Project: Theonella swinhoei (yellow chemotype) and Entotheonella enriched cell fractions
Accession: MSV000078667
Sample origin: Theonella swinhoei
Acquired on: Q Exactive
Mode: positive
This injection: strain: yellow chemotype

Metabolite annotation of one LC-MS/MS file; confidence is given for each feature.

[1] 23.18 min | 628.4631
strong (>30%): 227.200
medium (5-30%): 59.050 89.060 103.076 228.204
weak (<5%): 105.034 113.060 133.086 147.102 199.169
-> C31H66NO11+; most likely C31H62O11 as [M+NH4]+. No structure assigned. Estimated probability 0.97.
Possible structures for C31H62O11 [M+NH4]+ (probability): CCCCCCCCCCCC(=O)OCCOCCOCCOCCOCCOCCOCCOCCOCCOC, p=0.59 | other, p=0.41
Peak assignments: 227.200 = C14H27O2+ | 113.060 = C6H9O2+ | 103.076 = C5H11O2+ | 89.060 = C4H9O2+ | 59.050 = C3H7O+

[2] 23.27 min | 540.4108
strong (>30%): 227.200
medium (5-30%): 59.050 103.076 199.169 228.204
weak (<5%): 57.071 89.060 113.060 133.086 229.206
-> C27H58NO9+; most likely C27H54O9 as [M+NH4]+. No structure assigned. Likely class: Fatty Acyls. Estimated probability 0.93.
Possible structures for C27H54O9 [M+NH4]+ (probability): CCCCCCCCCCCC(=O)OCCOCCOCCOCCOCCOCCOCCOC, p=0.54 | other, p=0.46
Peak assignments: 227.200 = C14H27O2+ | 199.169 = C12H23O2+ | 103.076 = C5H11O2+ | 89.060 = C4H9O2+ | 59.050 = C3H7O+

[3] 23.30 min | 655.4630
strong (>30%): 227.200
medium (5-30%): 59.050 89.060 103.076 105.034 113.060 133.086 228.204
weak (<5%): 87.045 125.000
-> The ion is C33H67O12+. This ion alone may not settle the call. Estimated probability 0.94.
Peak assignments: 227.200 = C14H27O2+ | 113.060 = C6H9O2+ | 105.034 = C7H5O+ | 103.076 = C5H11O2+ | 89.060 = C4H9O2+ | 87.045 = C4H7O2+ | 59.050 = C3H7O+

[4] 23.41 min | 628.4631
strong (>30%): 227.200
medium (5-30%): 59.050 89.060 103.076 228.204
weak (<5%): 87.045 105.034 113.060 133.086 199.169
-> C31H66NO11+; most likely C31H62O11 as [M+NH4]+. No structure assigned. Estimated probability 0.97.
Possible structures for C31H62O11 [M+NH4]+ (probability): CCCCCCCCCCCC(=O)OCCOCCOCCOCCOCCOCCOCCOCCOCCOC, p=0.59 | other, p=0.41
Peak assignments: 227.200 = C14H27O2+ | 103.076 = C5H11O2+ | 89.060 = C4H9O2+ | 59.050 = C3H7O+

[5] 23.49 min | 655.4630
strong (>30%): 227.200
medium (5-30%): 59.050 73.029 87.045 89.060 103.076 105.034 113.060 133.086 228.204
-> The ion is C33H67O12+. This ion alone may not settle the call. Estimated probability 0.91.
Peak assignments: 227.200 = C14H27O2+ | 113.060 = C6H9O2+ | 105.034 = C7H5O+ | 103.076 = C5H11O2+ | 89.060 = C4H9O2+ | 87.045 = C4H7O2+ | 73.029 = C3H5O2+ | 59.050 = C3H7O+

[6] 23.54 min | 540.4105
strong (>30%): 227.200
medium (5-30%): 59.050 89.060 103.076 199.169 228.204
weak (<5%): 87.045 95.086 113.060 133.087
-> C27H58NO9+; most likely C27H54O9 as [M+NH4]+. No structure assigned. Likely class: Fatty Acyls. Estimated probability 0.93.
Possible structures for C27H54O9 [M+NH4]+ (probability): CCCCCCCCCCCC(=O)OCCOCCOCCOCCOCCOCCOCCOC, p=0.54 | other, p=0.46
Peak assignments: 227.200 = C14H27O2+ | 199.169 = C12H23O2+ | 103.076 = C5H11O2+ | 89.060 = C4H9O2+ | 59.050 = C3H7O+

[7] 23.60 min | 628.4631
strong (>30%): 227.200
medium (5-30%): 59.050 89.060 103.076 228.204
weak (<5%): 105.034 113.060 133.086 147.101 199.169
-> C31H66NO11+; most likely C31H62O11 as [M+NH4]+. No structure assigned. Estimated probability 0.97.
Possible structures for C31H62O11 [M+NH4]+ (probability): CCCCCCCCCCCC(=O)OCCOCCOCCOCCOCCOCCOCCOCCOCCOC, p=0.59 | other, p=0.41
Peak assignments: 227.200 = C14H27O2+ | 103.076 = C5H11O2+ | 89.060 = C4H9O2+ | 59.050 = C3H7O+

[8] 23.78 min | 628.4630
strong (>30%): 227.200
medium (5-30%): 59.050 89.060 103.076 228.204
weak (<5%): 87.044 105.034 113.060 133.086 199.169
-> C31H66NO11+; most likely C31H62O11 as [M+NH4]+. No structure assigned. Estimated probability 0.97.
Possible structures for C31H62O11 [M+NH4]+ (probability): CCCCCCCCCCCC(=O)OCCOCCOCCOCCOCCOCCOCCOCCOCCOC, p=0.59 | other, p=0.41
Peak assignments: 227.200 = C14H27O2+ | 103.076 = C5H11O2+ | 89.060 = C4H9O2+ | 59.050 = C3H7O+

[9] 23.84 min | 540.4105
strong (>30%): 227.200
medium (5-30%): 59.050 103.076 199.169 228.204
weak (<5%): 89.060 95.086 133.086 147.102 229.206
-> C27H58NO9+; most likely C27H54O9 as [M+NH4]+. No structure assigned. Likely class: Fatty Acyls. Estimated probability 0.93.
Possible structures for C27H54O9 [M+NH4]+ (probability): CCCCCCCCCCCC(=O)OCCOCCOCCOCCOCCOCCOCCOC, p=0.54 | other, p=0.46
Peak assignments: 227.200 = C14H27O2+ | 199.169 = C12H23O2+ | 103.076 = C5H11O2+ | 59.050 = C3H7O+

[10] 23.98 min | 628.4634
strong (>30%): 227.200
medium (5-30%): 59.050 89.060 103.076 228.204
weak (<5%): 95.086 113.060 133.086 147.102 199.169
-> C31H66NO11+; most likely C31H62O11 as [M+NH4]+. No structure assigned. Estimated probability 0.97.
Possible structures for C31H62O11 [M+NH4]+ (probability): CCCCCCCCCCCC(=O)OCCOCCOCCOCCOCCOCCOCCOCCOCCOC, p=0.59 | other, p=0.41
Peak assignments: 227.200 = C14H27O2+ | 103.076 = C5H11O2+ | 89.060 = C4H9O2+ | 59.050 = C3H7O+

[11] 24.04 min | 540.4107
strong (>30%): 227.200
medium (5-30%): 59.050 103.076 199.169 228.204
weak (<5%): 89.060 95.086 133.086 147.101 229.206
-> C27H58NO9+; most likely C27H54O9 as [M+NH4]+. No structure assigned. Likely class: Fatty Acyls. Estimated probability 0.93.
Possible structures for C27H54O9 [M+NH4]+ (probability): CCCCCCCCCCCC(=O)OCCOCCOCCOCCOCCOCCOCCOC, p=0.54 | other, p=0.46
Peak assignments: 227.200 = C14H27O2+ | 199.169 = C12H23O2+ | 103.076 = C5H11O2+ | 59.050 = C3H7O+

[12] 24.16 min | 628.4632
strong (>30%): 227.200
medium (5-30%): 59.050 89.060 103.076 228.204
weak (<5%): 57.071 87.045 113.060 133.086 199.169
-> C31H66NO11+; most likely C31H62O11 as [M+NH4]+. No structure assigned. Estimated probability 0.97.
Possible structures for C31H62O11 [M+NH4]+ (probability): CCCCCCCCCCCC(=O)OCCOCCOCCOCCOCCOCCOCCOCCOCCOC, p=0.59 | other, p=0.41
Peak assignments: 227.200 = C14H27O2+ | 103.076 = C5H11O2+ | 89.060 = C4H9O2+ | 59.050 = C3H7O+

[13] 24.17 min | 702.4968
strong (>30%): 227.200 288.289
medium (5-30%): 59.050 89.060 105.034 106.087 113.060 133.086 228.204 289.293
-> The ion is C34H72NO13+. Estimated probability 0.95.
Peak assignments: 288.289 = C17H38NO2+ | 227.200 = C14H27O2+ | 113.060 = C6H9O2+ | 105.034 = C7H5O+ | 89.060 = C4H9O2+ | 59.050 = C3H7O+

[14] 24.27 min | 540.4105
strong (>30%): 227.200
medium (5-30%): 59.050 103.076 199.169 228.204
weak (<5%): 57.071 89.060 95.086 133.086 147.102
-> C27H58NO9+; most likely C27H54O9 as [M+NH4]+. No structure assigned. Likely class: Fatty Acyls. Estimated probability 0.93.
Possible structures for C27H54O9 [M+NH4]+ (probability): CCCCCCCCCCCC(=O)OCCOCCOCCOCCOCCOCCOCCOC, p=0.54 | other, p=0.46
Peak assignments: 227.200 = C14H27O2+ | 199.169 = C12H23O2+ | 103.076 = C5H11O2+ | 59.050 = C3H7O+

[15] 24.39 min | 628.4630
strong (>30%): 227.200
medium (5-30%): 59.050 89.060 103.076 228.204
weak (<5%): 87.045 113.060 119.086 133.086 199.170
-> C31H66NO11+; most likely C31H62O11 as [M+NH4]+. No structure assigned. Estimated probability 0.97.
Possible structures for C31H62O11 [M+NH4]+ (probability): CCCCCCCCCCCC(=O)OCCOCCOCCOCCOCCOCCOCCOCCOCCOC, p=0.59 | other, p=0.41
Peak assignments: 227.200 = C14H27O2+ | 199.170 = C12H23O2+ | 103.076 = C5H11O2+ | 89.060 = C4H9O2+ | 59.050 = C3H7O+

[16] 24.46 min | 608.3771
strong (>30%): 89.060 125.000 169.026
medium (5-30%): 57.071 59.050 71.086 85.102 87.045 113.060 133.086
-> The ion is C28H59KNO10+. This ion alone may not settle the call. Estimated probability 0.92.
Peak assignments: 169.026 = C6H10KO3+ | 125.000 = C4H6KO2+ | 113.060 = C6H9O2+ | 89.060 = C4H9O2+ | 87.045 = C4H7O2+ | 85.102 = C6H13+ | 71.086 = C5H11+ | 59.050 = C3H7O+ | 57.071 = C4H9+

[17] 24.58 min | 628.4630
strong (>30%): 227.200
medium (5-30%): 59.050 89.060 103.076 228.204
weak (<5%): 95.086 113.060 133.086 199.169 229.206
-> C31H66NO11+; most likely C31H62O11 as [M+NH4]+. No structure assigned. Estimated probability 0.97.
Possible structures for C31H62O11 [M+NH4]+ (probability): CCCCCCCCCCCC(=O)OCCOCCOCCOCCOCCOCCOCCOCCOCCOC, p=0.59 | other, p=0.41
Peak assignments: 227.200 = C14H27O2+ | 199.169 = C12H23O2+ | 103.076 = C5H11O2+ | 89.060 = C4H9O2+ | 59.050 = C3H7O+

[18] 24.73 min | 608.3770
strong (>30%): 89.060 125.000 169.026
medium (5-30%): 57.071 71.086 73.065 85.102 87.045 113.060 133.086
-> The ion is C28H59KNO10+. This ion alone may not settle the call. Estimated probability 0.91.
Peak assignments: 169.026 = C6H10KO3+ | 125.000 = C4H6KO2+ | 113.060 = C6H9O2+ | 89.060 = C4H9O2+ | 87.045 = C4H7O2+ | 85.102 = C6H13+ | 73.065 = C4H9O+ | 71.086 = C5H11+ | 57.071 = C4H9+

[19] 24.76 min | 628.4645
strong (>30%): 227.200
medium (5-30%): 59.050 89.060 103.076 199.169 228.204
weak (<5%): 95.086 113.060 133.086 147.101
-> C31H66NO11+; most likely C31H62O11 as [M+NH4]+. No structure assigned. Estimated probability 0.97.
Possible structures for C31H62O11 [M+NH4]+ (probability): CCCCCCCCCCCC(=O)OCCOCCOCCOCCOCCOCCOCCOCCOCCOC, p=0.59 | other, p=0.41
Peak assignments: 227.200 = C14H27O2+ | 199.169 = C12H23O2+ | 103.076 = C5H11O2+ | 89.060 = C4H9O2+ | 59.050 = C3H7O+

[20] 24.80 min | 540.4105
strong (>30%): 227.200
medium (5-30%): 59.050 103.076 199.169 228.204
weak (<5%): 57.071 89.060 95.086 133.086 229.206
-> C27H58NO9+; most likely C27H54O9 as [M+NH4]+. No structure assigned. Likely class: Fatty Acyls. Estimated probability 0.93.
Possible structures for C27H54O9 [M+NH4]+ (probability): CCCCCCCCCCCC(=O)OCCOCCOCCOCCOCCOCCOCCOC, p=0.54 | other, p=0.46
Peak assignments: 227.200 = C14H27O2+ | 199.169 = C12H23O2+ | 103.076 = C5H11O2+ | 59.050 = C3H7O+

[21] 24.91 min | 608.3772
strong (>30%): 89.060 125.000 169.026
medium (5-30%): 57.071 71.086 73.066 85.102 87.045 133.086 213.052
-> The ion is C28H59KNO10+. This ion alone may not settle the call. Estimated probability 0.92.
Peak assignments: 213.052 = C8H14KO4+ | 169.026 = C6H10KO3+ | 125.000 = C4H6KO2+ | 89.060 = C4H9O2+ | 87.045 = C4H7O2+ | 85.102 = C6H13+ | 73.066 = C4H9O+ | 71.086 = C5H11+ | 57.071 = C4H9+

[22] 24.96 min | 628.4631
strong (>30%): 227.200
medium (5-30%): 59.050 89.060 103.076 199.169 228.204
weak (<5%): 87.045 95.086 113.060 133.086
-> C31H66NO11+; most likely C31H62O11 as [M+NH4]+. No structure assigned. Estimated probability 0.96.
Possible structures for C31H62O11 [M+NH4]+ (probability): CCCCCCCCCCCC(=O)OCCOCCOCCOCCOCCOCCOCCOCCOCCOC, p=0.58 | other, p=0.42
Peak assignments: 227.200 = C14H27O2+ | 199.169 = C12H23O2+ | 103.076 = C5H11O2+ | 89.060 = C4H9O2+ | 59.050 = C3H7O+

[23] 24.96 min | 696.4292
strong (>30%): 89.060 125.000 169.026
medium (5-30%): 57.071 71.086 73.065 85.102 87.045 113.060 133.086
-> The ion is C32H67KNO12+. This ion alone may not settle the call. Estimated probability 0.92.
Peak assignments: 169.026 = C6H10KO3+ | 125.000 = C4H6KO2+ | 113.060 = C6H9O2+ | 89.060 = C4H9O2+ | 87.045 = C4H7O2+ | 85.102 = C6H13+ | 73.065 = C4H9O+ | 71.086 = C5H11+ | 57.071 = C4H9+

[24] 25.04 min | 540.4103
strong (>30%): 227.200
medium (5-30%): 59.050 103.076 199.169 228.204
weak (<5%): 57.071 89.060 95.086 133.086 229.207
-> C27H58NO9+; most likely C27H54O9 as [M+NH4]+. No structure assigned. Likely class: Fatty Acyls. Estimated probability 0.93.
Possible structures for C27H54O9 [M+NH4]+ (probability): CCCCCCCCCCCC(=O)OCCOCCOCCOCCOCCOCCOCCOC, p=0.54 | other, p=0.46
Peak assignments: 227.200 = C14H27O2+ | 199.169 = C12H23O2+ | 103.076 = C5H11O2+ | 89.060 = C4H9O2+ | 59.050 = C3H7O+

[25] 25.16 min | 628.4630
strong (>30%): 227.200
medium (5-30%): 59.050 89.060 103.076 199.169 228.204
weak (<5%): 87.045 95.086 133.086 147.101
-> C31H66NO11+; most likely C31H62O11 as [M+NH4]+. No structure assigned. Estimated probability 0.97.
Possible structures for C31H62O11 [M+NH4]+ (probability): CCCCCCCCCCCC(=O)OCCOCCOCCOCCOCCOCCOCCOCCOCCOC, p=0.59 | other, p=0.41
Peak assignments: 227.200 = C14H27O2+ | 199.169 = C12H23O2+ | 103.076 = C5H11O2+ | 89.060 = C4H9O2+ | 59.050 = C3H7O+

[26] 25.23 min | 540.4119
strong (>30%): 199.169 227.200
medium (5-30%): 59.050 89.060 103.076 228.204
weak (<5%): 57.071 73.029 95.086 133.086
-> C27H58NO9+; most likely C27H54O9 as [M+NH4]+. No structure assigned. Likely class: Fatty Acyls. Estimated probability 0.93.
Possible structures for C27H54O9 [M+NH4]+ (probability): CCCCCCCCCCCC(=O)OCCOCCOCCOCCOCCOCCOCCOC, p=0.53 | other, p=0.47
Peak assignments: 227.200 = C14H27O2+ | 199.169 = C12H23O2+ | 103.076 = C5H11O2+ | 89.060 = C4H9O2+ | 59.050 = C3H7O+

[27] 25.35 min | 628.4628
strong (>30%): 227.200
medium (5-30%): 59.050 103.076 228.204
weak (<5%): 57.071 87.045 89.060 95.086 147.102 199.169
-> C31H66NO11+; most likely C31H62O11 as [M+NH4]+. No structure assigned. Estimated probability 0.97.
Possible structures for C31H62O11 [M+NH4]+ (probability): CCCCCCCCCCCC(=O)OCCOCCOCCOCCOCCOCCOCCOCCOCCOC, p=0.59 | other, p=0.41
Peak assignments: 227.200 = C14H27O2+ | 103.076 = C5H11O2+ | 89.060 = C4H9O2+ | 59.050 = C3H7O+

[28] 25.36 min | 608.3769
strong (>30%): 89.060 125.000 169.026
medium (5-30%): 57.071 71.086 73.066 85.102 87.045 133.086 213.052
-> The ion is C28H59KNO10+. This ion alone may not settle the call. Estimated probability 0.93.
Peak assignments: 213.052 = C8H14KO4+ | 169.026 = C6H10KO3+ | 125.000 = C4H6KO2+ | 89.060 = C4H9O2+ | 87.045 = C4H7O2+ | 85.102 = C6H13+ | 73.066 = C4H9O+ | 71.086 = C5H11+ | 57.071 = C4H9+

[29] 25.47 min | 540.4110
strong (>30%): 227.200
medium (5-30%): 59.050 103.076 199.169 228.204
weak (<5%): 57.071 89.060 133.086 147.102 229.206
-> C27H58NO9+; most likely C27H54O9 as [M+NH4]+. No structure assigned. Likely class: Fatty Acyls. Estimated probability 0.93.
Possible structures for C27H54O9 [M+NH4]+ (probability): CCCCCCCCCCCC(=O)OCCOCCOCCOCCOCCOCCOCCOC, p=0.54 | other, p=0.46
Peak assignments: 227.200 = C14H27O2+ | 199.169 = C12H23O2+ | 103.076 = C5H11O2+ | 59.050 = C3H7O+

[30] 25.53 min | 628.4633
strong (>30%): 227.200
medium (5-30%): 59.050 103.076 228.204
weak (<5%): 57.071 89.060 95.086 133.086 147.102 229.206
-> C31H66NO11+; most likely C31H62O11 as [M+NH4]+. No structure assigned. Estimated probability 0.97.
Possible structures for C31H62O11 [M+NH4]+ (probability): CCCCCCCCCCCC(=O)OCCOCCOCCOCCOCCOCCOCCOCCOCCOC, p=0.59 | other, p=0.41
Peak assignments: 227.200 = C14H27O2+ | 103.076 = C5H11O2+ | 59.050 = C3H7O+

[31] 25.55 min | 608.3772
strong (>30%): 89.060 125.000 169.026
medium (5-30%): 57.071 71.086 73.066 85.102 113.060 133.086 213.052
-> The ion is C28H59KNO10+. This ion alone may not settle the call. Estimated probability 0.93.
Peak assignments: 213.052 = C8H14KO4+ | 169.026 = C6H10KO3+ | 125.000 = C4H6KO2+ | 113.060 = C6H9O2+ | 89.060 = C4H9O2+ | 85.102 = C6H13+ | 73.066 = C4H9O+ | 71.086 = C5H11+ | 57.071 = C4H9+

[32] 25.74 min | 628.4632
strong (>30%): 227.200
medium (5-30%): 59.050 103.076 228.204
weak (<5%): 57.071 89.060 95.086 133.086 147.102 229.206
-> C31H66NO11+; most likely C31H62O11 as [M+NH4]+. No structure assigned. Estimated probability 0.97.
Possible structures for C31H62O11 [M+NH4]+ (probability): CCCCCCCCCCCC(=O)OCCOCCOCCOCCOCCOCCOCCOCCOCCOC, p=0.59 | other, p=0.41
Peak assignments: 227.200 = C14H27O2+ | 103.076 = C5H11O2+ | 59.050 = C3H7O+

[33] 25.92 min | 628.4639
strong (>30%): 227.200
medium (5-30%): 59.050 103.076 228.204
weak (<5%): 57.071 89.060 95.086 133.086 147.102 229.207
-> C31H66NO11+; most likely C31H62O11 as [M+NH4]+. No structure assigned. Estimated probability 0.97.
Possible structures for C31H62O11 [M+NH4]+ (probability): CCCCCCCCCCCC(=O)OCCOCCOCCOCCOCCOCCOCCOCCOCCOC, p=0.59 | other, p=0.41
Peak assignments: 227.200 = C14H27O2+ | 103.076 = C5H11O2+ | 59.050 = C3H7O+

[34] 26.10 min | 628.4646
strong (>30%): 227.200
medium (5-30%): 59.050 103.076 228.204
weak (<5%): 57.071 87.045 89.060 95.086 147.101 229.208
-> C31H66NO11+; most likely C31H62O11 as [M+NH4]+. No structure assigned. Estimated probability 0.97.
Possible structures for C31H62O11 [M+NH4]+ (probability): CCCCCCCCCCCC(=O)OCCOCCOCCOCCOCCOCCOCCOCCOCCOC, p=0.59 | other, p=0.41
Peak assignments: 227.200 = C14H27O2+ | 103.076 = C5H11O2+ | 59.050 = C3H7O+

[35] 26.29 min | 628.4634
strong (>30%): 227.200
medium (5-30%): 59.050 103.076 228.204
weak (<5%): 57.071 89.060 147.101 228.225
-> C31H66NO11+; most likely C31H62O11 as [M+NH4]+. No structure assigned. Estimated probability 0.97.
Possible structures for C31H62O11 [M+NH4]+ (probability): CCCCCCCCCCCC(=O)OCCOCCOCCOCCOCCOCCOCCOCCOCCOC, p=0.59 | other, p=0.41
Peak assignments: 227.200 = C14H27O2+ | 103.076 = C5H11O2+ | 59.050 = C3H7O+

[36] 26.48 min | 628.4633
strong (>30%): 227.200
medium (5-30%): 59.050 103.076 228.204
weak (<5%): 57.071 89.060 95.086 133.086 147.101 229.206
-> C31H66NO11+; most likely C31H62O11 as [M+NH4]+. No structure assigned. Estimated probability 0.97.
Possible structures for C31H62O11 [M+NH4]+ (probability): CCCCCCCCCCCC(=O)OCCOCCOCCOCCOCCOCCOCCOCCOCCOC, p=0.59 | other, p=0.41
Peak assignments: 227.200 = C14H27O2+ | 103.076 = C5H11O2+ | 59.050 = C3H7O+

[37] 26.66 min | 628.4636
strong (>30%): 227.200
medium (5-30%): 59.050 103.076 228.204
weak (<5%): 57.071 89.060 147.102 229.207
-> C31H66NO11+; most likely C31H62O11 as [M+NH4]+. No structure assigned. Estimated probability 0.97.
Possible structures for C31H62O11 [M+NH4]+ (probability): CCCCCCCCCCCC(=O)OCCOCCOCCOCCOCCOCCOCCOCCOCCOC, p=0.59 | other, p=0.41
Peak assignments: 227.200 = C14H27O2+ | 103.076 = C5H11O2+ | 59.050 = C3H7O+

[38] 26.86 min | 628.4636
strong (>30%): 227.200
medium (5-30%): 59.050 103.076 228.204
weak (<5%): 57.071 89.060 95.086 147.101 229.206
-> C31H66NO11+; most likely C31H62O11 as [M+NH4]+. No structure assigned. Estimated probability 0.97.
Possible structures for C31H62O11 [M+NH4]+ (probability): CCCCCCCCCCCC(=O)OCCOCCOCCOCCOCCOCCOCCOCCOCCOC, p=0.59 | other, p=0.41
Peak assignments: 227.200 = C14H27O2+ | 103.076 = C5H11O2+ | 59.050 = C3H7O+
